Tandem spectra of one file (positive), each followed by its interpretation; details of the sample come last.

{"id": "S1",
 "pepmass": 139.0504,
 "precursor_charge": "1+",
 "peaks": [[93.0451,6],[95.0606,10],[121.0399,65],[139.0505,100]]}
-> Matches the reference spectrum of Urocanic acid. Formula C6H6N2O2, ion [M+H]+, structure O=C(O)C=Cc1cnc[nH]1. Class: Organoheterocyclic compounds / Azoles. Eluted at 61 s. CE 32.
Assigned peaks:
139.0505 C6H7N2O2+ precursor
121.0399 C6H5N2O+
95.0606 C5H7N2+
93.0451 C5H5N2+

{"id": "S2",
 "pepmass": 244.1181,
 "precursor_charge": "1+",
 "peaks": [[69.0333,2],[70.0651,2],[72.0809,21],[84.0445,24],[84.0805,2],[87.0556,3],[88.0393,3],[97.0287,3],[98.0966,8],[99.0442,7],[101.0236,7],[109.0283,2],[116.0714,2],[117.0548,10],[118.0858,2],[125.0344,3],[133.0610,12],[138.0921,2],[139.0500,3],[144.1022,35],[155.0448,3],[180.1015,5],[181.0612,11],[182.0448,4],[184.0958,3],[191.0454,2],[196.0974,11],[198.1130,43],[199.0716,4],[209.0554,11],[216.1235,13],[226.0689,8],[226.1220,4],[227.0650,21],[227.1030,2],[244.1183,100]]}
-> The ion is C11H18NO5+. Possibly formed in the source. Confidence 0.98. Eluted at 61 s. CE 32.
Assigned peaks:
244.1183 C11H18NO5+ precursor
216.1235 C10H18NO4+
198.1130 C10H16NO3+
196.0974 C10H14NO3+
182.0448 C8H8NO4+
180.1015 C10H14NO2+
144.1022 C7H14NO2+
138.0921 C8H12NO+
118.0858 C5H12NO2+
117.0548 C5H9O3+
116.0714 C5H10NO2+
109.0283 C6H5O2+
101.0236 C4H5O3+
99.0442 C5H7O2+
98.0966 C6H12N+
97.0287 C5H5O2+
88.0393 C3H6NO2+
84.0445 C4H6NO+
72.0809 C4H10N+
70.0651 C4H8N+

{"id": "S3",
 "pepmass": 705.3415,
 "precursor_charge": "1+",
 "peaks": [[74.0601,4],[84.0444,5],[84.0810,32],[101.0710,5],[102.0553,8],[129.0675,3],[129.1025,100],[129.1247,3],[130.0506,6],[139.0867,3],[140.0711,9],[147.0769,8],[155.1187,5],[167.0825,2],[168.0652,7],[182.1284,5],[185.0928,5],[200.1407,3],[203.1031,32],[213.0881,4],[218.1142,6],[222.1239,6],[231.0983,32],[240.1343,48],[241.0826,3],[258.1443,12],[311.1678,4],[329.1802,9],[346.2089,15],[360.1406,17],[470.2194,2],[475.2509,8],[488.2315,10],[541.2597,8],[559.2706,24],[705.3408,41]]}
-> Likely formula C28H48N8O13 ([M+H]+, ion C28H49N8O13+). Confidence 0.99. Eluted at 61 s. CE 32.
Assigned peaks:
705.3408 C28H49N8O13+ precursor
488.2315 C15H34N7O11+
360.1406 C14H22N3O8+
346.2089 C14H28N5O5+
329.1802 C13H29O9+
258.1443 C11H20N3O4+
240.1343 C11H18N3O3+
222.1239 C11H16N3O2+
203.1031 C8H15N2O4+
185.0928 C8H13N2O3+
182.1284 C9H16N3O+
168.0652 C8H10NO3+
155.1187 C8H15N2O+
147.0769 C5H11N2O3+
140.0711 C7H10NO2+
130.0506 C5H8NO3+
129.1025 C6H13N2O+
102.0553 C4H8NO2+
101.0710 C4H9N2O+
84.0810 C5H10N+
84.0444 C4H6NO+
74.0601 C3H8NO+

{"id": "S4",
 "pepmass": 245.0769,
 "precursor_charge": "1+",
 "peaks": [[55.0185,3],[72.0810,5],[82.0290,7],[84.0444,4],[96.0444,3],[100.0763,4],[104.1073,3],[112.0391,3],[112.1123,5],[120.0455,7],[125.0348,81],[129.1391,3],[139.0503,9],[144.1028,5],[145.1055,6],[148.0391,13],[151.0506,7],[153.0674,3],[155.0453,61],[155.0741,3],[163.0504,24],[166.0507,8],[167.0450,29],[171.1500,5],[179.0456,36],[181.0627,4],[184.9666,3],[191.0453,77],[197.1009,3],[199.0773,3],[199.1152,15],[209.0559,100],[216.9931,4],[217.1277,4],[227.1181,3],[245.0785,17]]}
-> Neutral formula C9H12N2O6 ([M+H]+); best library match Pseudouridine, SMILES OCC1OC(c2cnc(O)nc2O)C(O)C1O. Compound class: Nucleoside and nucleotide analogues. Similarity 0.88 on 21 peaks. Eluted at 62 s. CE 32.
Assigned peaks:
245.0785 C9H13N2O6+ precursor
209.0559 C9H9N2O4+
191.0453 C9H7N2O3+
179.0456 C8H7N2O3+
167.0450 C7H7N2O3+
166.0507 C8H8NO3+
163.0504 C8H7N2O2+
155.0453 C6H7N2O3+
151.0506 C7H7N2O2+
148.0391 C8H6NO2+
139.0503 C6H7N2O2+
125.0348 C5H5N2O2+
120.0455 C7H6NO+
112.0391 C5H6NO2+
96.0444 C5H6NO+
84.0444 C4H6NO+
82.0290 C4H4NO+
55.0185 C3H3O+

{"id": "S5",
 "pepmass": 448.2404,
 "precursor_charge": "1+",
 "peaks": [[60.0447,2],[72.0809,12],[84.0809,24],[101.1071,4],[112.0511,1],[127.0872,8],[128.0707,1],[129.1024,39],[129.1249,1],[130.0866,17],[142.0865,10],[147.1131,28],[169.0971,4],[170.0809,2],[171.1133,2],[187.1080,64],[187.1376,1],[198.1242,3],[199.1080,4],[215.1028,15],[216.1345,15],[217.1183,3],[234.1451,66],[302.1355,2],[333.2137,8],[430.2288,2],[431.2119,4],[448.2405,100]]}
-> Likely formula C18H33N5O8 ([M+H]+, ion C18H34N5O8+). Class: Polypeptides. Confidence 1.00. Eluted at 62 s. CE 32.
Chance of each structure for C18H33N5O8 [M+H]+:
CC(C)C(NC(=O)C(N)CC(=O)O)C(=O)NC(CO)C(=O)NC(CCCCN)C(=O)O (in silico): 0.15
none of these: 0.85
Assigned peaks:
448.2405 C18H34N5O8+ precursor
333.2137 C14H29N4O5+
234.1451 C9H20N3O4+
217.1183 C9H17N2O4+
216.1345 C9H18N3O3+
215.1028 C9H15N2O4+
199.1080 C9H15N2O3+
198.1242 C9H16N3O2+
187.1080 C8H15N2O3+
169.0971 C8H13N2O2+
147.1131 C6H15N2O2+
142.0865 C7H12NO2+
130.0866 C6H12NO2+
129.1024 C6H13N2O+
127.0872 C6H11N2O+
101.1071 C5H13N2+
84.0809 C5H10N+
72.0809 C4H10N+

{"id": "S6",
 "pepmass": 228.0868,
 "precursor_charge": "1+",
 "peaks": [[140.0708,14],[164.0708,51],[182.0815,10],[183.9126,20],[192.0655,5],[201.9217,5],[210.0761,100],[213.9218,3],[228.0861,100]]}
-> Likely formula C10H13NO5 ([M+H]+, ion C10H14NO5+). Confidence 0.96. Eluted at 62 s. CE 32.
Assigned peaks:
228.0861 C10H14NO5+ precursor
210.0761 C10H12NO4+
192.0655 C10H10NO3+
182.0815 C9H12NO3+
164.0708 C9H10NO2+
140.0708 C7H10NO2+

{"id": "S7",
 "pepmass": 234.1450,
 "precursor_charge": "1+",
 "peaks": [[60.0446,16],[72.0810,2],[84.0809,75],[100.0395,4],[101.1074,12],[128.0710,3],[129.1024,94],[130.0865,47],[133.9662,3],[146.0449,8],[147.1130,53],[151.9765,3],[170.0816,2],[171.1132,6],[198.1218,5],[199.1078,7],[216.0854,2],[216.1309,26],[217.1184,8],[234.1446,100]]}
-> The ion is C9H20N3O4+. Class: Carboxylic acids and derivatives. Confidence 1.00. Co-elutes with S5, which gives this ion as a fragment: possibly formed in the source. Eluted at 62 s. CE 32.
Assigned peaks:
234.1446 C9H20N3O4+ precursor
217.1184 C9H17N2O4+
199.1078 C9H15N2O3+
171.1132 C8H15N2O2+
147.1130 C6H15N2O2+
146.0449 C5H8NO4+
130.0865 C6H12NO2+
129.1024 C6H13N2O+
101.1074 C5H13N2+
100.0395 C4H6NO2+
84.0809 C5H10N+
60.0446 C2H6NO+

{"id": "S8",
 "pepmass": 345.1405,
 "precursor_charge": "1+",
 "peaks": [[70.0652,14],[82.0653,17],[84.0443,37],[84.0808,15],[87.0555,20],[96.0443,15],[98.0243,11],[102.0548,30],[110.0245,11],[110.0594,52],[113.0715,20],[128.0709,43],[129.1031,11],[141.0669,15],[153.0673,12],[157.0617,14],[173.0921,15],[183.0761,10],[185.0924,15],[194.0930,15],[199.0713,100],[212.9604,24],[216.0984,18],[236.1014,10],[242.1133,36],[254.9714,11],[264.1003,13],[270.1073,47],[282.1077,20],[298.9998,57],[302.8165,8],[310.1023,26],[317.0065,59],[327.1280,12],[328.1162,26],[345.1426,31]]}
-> The ion is C13H21N4O7+. Confidence 0.93. Eluted at 62 s. CE 32.
Assigned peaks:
345.1426 C13H21N4O7+ precursor
242.1133 C10H16N3O4+
216.0984 C8H14N3O4+
199.0713 C8H11N2O4+
194.0930 C9H12N3O2+
185.0924 C8H13N2O3+
183.0761 C8H11N2O3+
173.0921 C7H13N2O3+
157.0617 C6H9N2O3+
141.0669 C6H9N2O2+
129.1031 C6H13N2O+
128.0709 C6H10NO2+
113.0715 C5H9N2O+
110.0594 C6H8NO+
110.0245 C5H4NO2+
102.0548 C4H8NO2+
98.0243 C4H4NO2+
96.0443 C5H6NO+
87.0555 C3H7N2O+
84.0808 C5H10N+
84.0443 C4H6NO+
82.0653 C5H8N+
70.0652 C4H8N+

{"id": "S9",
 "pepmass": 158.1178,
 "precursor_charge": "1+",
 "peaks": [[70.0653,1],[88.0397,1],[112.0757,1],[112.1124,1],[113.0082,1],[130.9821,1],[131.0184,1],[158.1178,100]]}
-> The ion is C8H16NO2+. Confidence 0.98. Eluted at 63 s. CE 32.
Assigned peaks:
158.1178 C8H16NO2+ precursor
112.1124 C7H14N+
112.0757 C6H10NO+
88.0397 C3H6NO2+
70.0653 C4H8N+

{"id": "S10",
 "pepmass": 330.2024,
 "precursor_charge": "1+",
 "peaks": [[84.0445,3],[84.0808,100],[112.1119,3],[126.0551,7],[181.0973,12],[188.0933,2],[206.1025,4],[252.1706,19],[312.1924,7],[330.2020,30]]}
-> Best ion formula, uncertain: C15H28N3O5+. Another ion of the same compound would help confirm this. Confidence 0.85. Eluted at 64 s. CE 32.
Assigned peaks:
330.2020 C15H28N3O5+ precursor
312.1924 C15H26N3O4+
252.1706 C13H22N3O2+
181.0973 C9H13N2O2+
126.0551 C6H8NO2+
84.0808 C5H10N+

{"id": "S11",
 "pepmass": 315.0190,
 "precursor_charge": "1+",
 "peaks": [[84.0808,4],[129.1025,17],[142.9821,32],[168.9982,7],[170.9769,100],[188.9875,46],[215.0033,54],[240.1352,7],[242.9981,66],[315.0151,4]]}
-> Not annotated. Eluted at 64 s. CE 32.

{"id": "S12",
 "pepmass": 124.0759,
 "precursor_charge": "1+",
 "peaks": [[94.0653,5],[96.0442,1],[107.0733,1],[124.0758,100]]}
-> The ion is C7H10NO+. Possibly formed in the source. Confidence 0.95. Eluted at 64 s. CE 32.
Assigned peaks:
124.0758 C7H10NO+ precursor
107.0733 C7H9N+•
96.0442 C5H6NO+
94.0653 C6H8N+

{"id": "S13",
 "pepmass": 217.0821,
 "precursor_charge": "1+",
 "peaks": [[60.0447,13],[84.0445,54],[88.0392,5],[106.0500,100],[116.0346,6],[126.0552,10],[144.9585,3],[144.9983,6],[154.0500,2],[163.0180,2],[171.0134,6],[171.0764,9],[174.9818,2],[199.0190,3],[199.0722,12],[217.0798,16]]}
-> Likely formula C8H12N2O5 ([M+H]+, ion C8H13N2O5+). Class: Carboxylic acids and derivatives. Confidence 0.85. Eluted at 64 s. CE 32.
Chance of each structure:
O=C1CCC(C(=O)NC(CO)C(=O)O)N1 as [M+H]+: 0.50
H-glu-ser-oh, NC(CCC(=O)O)C(=O)NC(CO)C(=O)O as [M+H-H2O]+: 0.09
none of these: 0.41
Assigned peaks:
217.0798 C8H13N2O5+ precursor
199.0722 C8H11N2O4+
171.0764 C7H11N2O3+
126.0552 C6H8NO2+
116.0346 C4H6NO3+
106.0500 C3H8NO3+
88.0392 C3H6NO2+
84.0445 C4H6NO+
60.0447 C2H6NO+

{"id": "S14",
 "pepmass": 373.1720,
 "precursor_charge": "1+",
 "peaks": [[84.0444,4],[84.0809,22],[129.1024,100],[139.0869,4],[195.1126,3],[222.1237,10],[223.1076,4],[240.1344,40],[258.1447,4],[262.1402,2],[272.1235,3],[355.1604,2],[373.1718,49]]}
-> The ion is C15H25N4O7+. Confidence 1.00. Eluted at 65 s. CE 32.
Chance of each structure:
Glu-Lys-Asp, NCCCCC(NC(=O)C(N)CCC(=O)O)C(=O)NC(CC(=O)O)C(=O)O as [M+H-H2O]+: 0.18
NCCCCC(NC(=O)C1CCC(=O)N1)C(=O)NC(CC(=O)O)C(=O)O as [M+H]+ (in silico): 0.05
none of these: 0.77
Assigned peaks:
373.1718 C15H25N4O7+ precursor
258.1447 C11H20N3O4+
240.1344 C11H18N3O3+
223.1076 C11H15N2O3+
222.1237 C11H16N3O2+
139.0869 C7H11N2O+
129.1024 C6H13N2O+
84.0809 C5H10N+
84.0444 C4H6NO+

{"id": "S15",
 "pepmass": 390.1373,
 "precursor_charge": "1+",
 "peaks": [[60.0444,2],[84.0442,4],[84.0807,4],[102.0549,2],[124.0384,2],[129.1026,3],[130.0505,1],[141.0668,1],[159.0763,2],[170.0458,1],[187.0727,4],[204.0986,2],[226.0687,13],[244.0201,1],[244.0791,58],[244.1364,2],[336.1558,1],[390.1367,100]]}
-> Likely formula C14H25NO10 ([M+Na]+, ion C14H25NNaO10+). Class: Organooxygen compounds. Confidence 0.97. Eluted at 65 s. CE 32.
Chance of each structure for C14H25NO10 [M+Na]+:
CC(=O)NC1C(O)OC(CO)C(O)C1OC1OC(C)C(O)C(O)C1O: 0.24
CC(=O)NC1C(OC2OC(C)C(O)C(O)C2O)OC(CO)C(O)C1O: 0.11
alpha-Fucp-(1->4)-GlcpNAc, CC(=O)NC1C(O)OC(CO)C(OC2OC(C)C(O)C(O)C2O)C1O: 0.03
none of these: 0.62
Assigned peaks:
390.1367 C14H25NNaO10+ precursor
244.0791 C8H15NNaO6+
226.0687 C8H13NNaO5+
84.0807 C5H10N+
84.0442 C4H6NO+

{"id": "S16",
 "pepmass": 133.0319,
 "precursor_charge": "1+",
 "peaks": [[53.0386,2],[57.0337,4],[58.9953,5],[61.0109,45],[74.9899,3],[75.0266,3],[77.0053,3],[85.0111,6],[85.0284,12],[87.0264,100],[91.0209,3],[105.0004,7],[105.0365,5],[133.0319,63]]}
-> The ion is C5H9O2S+. Class: Lactones. Confidence 1.00. Eluted at 65 s. CE 32.
Assigned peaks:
133.0319 C5H9O2S+ precursor
105.0365 C4H9OS+
105.0004 C3H5O2S+
87.0264 C4H7S+
85.0284 C4H5O2+
85.0111 C4H5S+
61.0109 C2H5S+
58.9953 C2H3S+
57.0337 C3H5O+

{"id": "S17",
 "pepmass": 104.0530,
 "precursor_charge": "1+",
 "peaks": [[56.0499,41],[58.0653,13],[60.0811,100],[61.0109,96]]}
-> The ion is C4H10NS+. Possibly formed in the source. Confidence 1.00. Eluted at 65 s. CE 32.
Assigned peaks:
61.0109 C2H5S+
60.0811 C3H10N+
58.0653 C3H8N+
56.0499 C3H6N+

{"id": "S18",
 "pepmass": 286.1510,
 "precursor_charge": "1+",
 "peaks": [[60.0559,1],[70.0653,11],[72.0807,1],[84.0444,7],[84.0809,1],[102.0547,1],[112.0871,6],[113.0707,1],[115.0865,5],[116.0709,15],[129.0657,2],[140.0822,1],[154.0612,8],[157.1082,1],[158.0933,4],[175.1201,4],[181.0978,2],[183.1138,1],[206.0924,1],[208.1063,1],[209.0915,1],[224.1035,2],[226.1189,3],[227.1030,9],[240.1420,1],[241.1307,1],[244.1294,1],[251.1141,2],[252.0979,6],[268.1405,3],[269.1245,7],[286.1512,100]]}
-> Likely formula C11H19N5O4 ([M+H]+, ion C11H20N5O4+). Class: Carboxylic acids and derivatives. Confidence 0.85. Eluted at 66 s. CE 32.
Chance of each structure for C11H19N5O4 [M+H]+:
NC(N)=NCCCC(NC(=O)C1CCC(=O)N1)C(=O)O: 0.18
none of these: 0.82
Assigned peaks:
286.1512 C11H20N5O4+ precursor
269.1245 C11H17N4O4+
268.1405 C11H18N5O3+
251.1141 C11H15N4O3+
244.1294 C10H18N3O4+
241.1307 C10H17N4O3+
227.1030 C10H15N2O4+
226.1189 C10H16N3O3+
224.1035 C10H14N3O3+
209.0915 C10H13N2O3+
206.0924 C10H12N3O2+
183.1138 C9H15N2O2+
181.0978 C9H13N2O2+
158.0933 C6H12N3O2+
157.1082 C6H13N4O+
154.0612 C6H8N3O2+
140.0822 C6H10N3O+
129.0657 C5H9N2O2+
116.0709 C5H10NO2+
115.0865 C5H11N2O+
113.0707 C5H9N2O+
112.0871 C5H10N3+
84.0809 C5H10N+
84.0444 C4H6NO+
72.0807 C4H10N+
70.0653 C4H8N+

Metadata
Species: Homo sapiens
MS platform: Thermo Q Exactive HF-X Orbitrap
Preparation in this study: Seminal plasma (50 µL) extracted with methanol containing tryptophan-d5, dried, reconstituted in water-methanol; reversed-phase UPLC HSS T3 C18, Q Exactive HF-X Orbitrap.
Birth outcome: Not-live birth
Clinical group: low semen quality
Material: seminal plasma
Sample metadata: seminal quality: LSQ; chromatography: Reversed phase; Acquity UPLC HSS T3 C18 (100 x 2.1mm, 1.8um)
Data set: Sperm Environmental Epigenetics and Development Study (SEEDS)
